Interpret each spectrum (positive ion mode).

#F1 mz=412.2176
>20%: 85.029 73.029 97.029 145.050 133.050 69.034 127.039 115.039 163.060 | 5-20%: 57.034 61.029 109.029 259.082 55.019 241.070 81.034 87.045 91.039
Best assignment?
[M+NH4]+ of C17H30O10: 3-Hexenylvicianoside, CCC=CCCOC1OC(COC2OCC(O)C(O)C2O)C(O)C(O)C1O, or an isomer much like it. Energy setting: 27.5.
Chance of each structure for C17H30O10 [M+NH4]+: 3-Hexenylvicianoside, CCC=CCCOC1OC(COC2OCC(O)C(O)C2O)C(O)C(O)C1O 21% | other 79%
Annotated peaks: 55.019 C3H3O+ | 57.034 C3H5O+ | 61.029 C2H5O2+ | 69.034 C4H5O+ | 73.029 C3H5O2+ | 81.034 C5H5O+ | 85.029 C4H5O2+ | 87.045 C4H7O2+ | 91.039 C3H7O3+ | 97.029 C5H5O2+ | 109.029 C6H5O2+ | 115.039 C5H7O3+ | 127.039 C6H7O3+ | 133.050 C5H9O4+ | 145.050 C6H9O4+ | 163.060 C6H11O5+

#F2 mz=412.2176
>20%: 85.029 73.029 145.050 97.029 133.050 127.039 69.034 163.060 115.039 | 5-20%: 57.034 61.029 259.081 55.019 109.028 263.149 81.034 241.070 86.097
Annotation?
The ion is C17H34NO10+. Energy setting: 27.5.
Annotated peaks: 55.019 C3H3O+ | 57.034 C3H5O+ | 61.029 C2H5O2+ | 69.034 C4H5O+ | 73.029 C3H5O2+ | 81.034 C5H5O+ | 85.029 C4H5O2+ | 97.029 C5H5O2+ | 109.028 C6H5O2+ | 115.039 C5H7O3+ | 127.039 C6H7O3+ | 133.050 C5H9O4+ | 145.050 C6H9O4+ | 163.060 C6H11O5+ | 263.149 C12H23O6+

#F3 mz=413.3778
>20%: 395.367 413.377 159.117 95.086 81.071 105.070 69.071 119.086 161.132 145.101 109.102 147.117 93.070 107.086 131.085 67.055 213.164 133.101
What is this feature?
The ion is C29H49O+. Energy setting: 27.5.
Annotated peaks: 67.055 C5H7+ | 69.071 C5H9+ | 81.071 C6H9+ | 93.070 C7H9+ | 95.086 C7H11+ | 105.070 C8H9+ | 107.086 C8H11+ | 109.102 C8H13+ | 119.086 C9H11+ | 131.085 C10H11+ | 133.101 C10H13+ | 145.101 C11H13+ | 147.117 C11H15+ | 159.117 C12H15+ | 161.132 C12H17+ | 213.164 C16H21+ | 395.367 C29H47+ (H2O lost) | 413.377 precursor

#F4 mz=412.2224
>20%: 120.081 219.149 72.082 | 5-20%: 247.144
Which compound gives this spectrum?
C23H30N3O4+; most likely C23H29N3O4 as [M+H]+. No structure assigned. Energy setting: 27.5.
Chance of each structure for C23H29N3O4 [M+H]+: Val-Phe-Phe, CC(C)C(N)C(=O)NC(Cc1ccccc1)C(=O)NC(Cc1ccccc1)C(=O)O 30% | Phe-Val-Phe, CC(C)C(NC(=O)C(N)Cc1ccccc1)C(=O)NC(Cc1ccccc1)C(=O)O 4% | other 66%
Annotated peaks: 72.082 C4H10N+ | 120.081 C8H10N+ | 219.149 C13H19N2O+ | 247.144 C14H19N2O2+

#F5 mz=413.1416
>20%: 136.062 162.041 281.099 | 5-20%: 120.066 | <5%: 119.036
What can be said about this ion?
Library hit: N6-Threonylcarbamoyladenosine; C15H20N6O8; [M+H]+; CC(O)C(NC(=O)Nc1ncnc2c1ncn2C1OC(CO)C(O)C1O)C(=O)O. Energy setting: 27.5.
Annotated peaks: 119.036 C5H3N4+ | 120.066 C4H10NO3+ | 136.062 C5H6N5+ protonated adenine | 162.041 C6H4N5O+ | 281.099 C10H13N6O4+

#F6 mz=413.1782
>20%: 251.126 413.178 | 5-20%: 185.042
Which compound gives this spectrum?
C18H30NaO9+; most likely C18H30O9 as [M+Na]+. No structure assigned. Energy setting: 27.5.
Annotated peaks: 185.042 C6H10NaO5+ | 251.126 C12H20NaO4+ | 413.178 precursor

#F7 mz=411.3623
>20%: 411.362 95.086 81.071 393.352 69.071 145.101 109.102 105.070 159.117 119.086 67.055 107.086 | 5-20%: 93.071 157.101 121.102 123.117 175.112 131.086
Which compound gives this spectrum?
The ion is C29H47O+. Energy setting: 27.5.
Annotated peaks: 67.055 C5H7+ | 69.071 C5H9+ | 81.071 C6H9+ | 93.071 C7H9+ | 95.086 C7H11+ | 105.070 C8H9+ | 107.086 C8H11+ | 109.102 C8H13+ | 119.086 C9H11+ | 121.102 C9H13+ | 123.117 C9H15+ | 131.086 C10H11+ | 145.101 C11H13+ | 157.101 C12H13+ | 159.117 C12H15+ | 175.112 C12H15O+ | 393.352 C29H45+ (H2O lost) | 411.362 precursor

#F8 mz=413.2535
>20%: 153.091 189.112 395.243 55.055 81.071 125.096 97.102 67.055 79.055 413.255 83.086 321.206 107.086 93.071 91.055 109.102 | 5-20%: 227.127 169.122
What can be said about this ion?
The ion is C22H37O7+. Energy setting: 27.5.
Annotated peaks: 55.055 C4H7+ | 67.055 C5H7+ | 79.055 C6H7+ | 81.071 C6H9+ | 83.086 C6H11+ | 91.055 C7H7+ | 93.071 C7H9+ | 97.102 C7H13+ | 107.086 C8H11+ | 109.102 C8H13+ | 125.096 C8H13O+ | 153.091 C9H13O2+ | 169.122 C10H17O2+ | 189.112 C9H17O4+ | 227.127 C12H19O4+ | 321.206 C19H29O4+ (C3H8O3 lost) | 395.243 C22H35O6+ (H2O lost) | 413.255 precursor

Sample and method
Species named by the depositors: Tamarindus indica
Instrument: Q Exactive
Dataset: Reference metabolome of Tamarindus indica, several tissues, redundant spectra removed
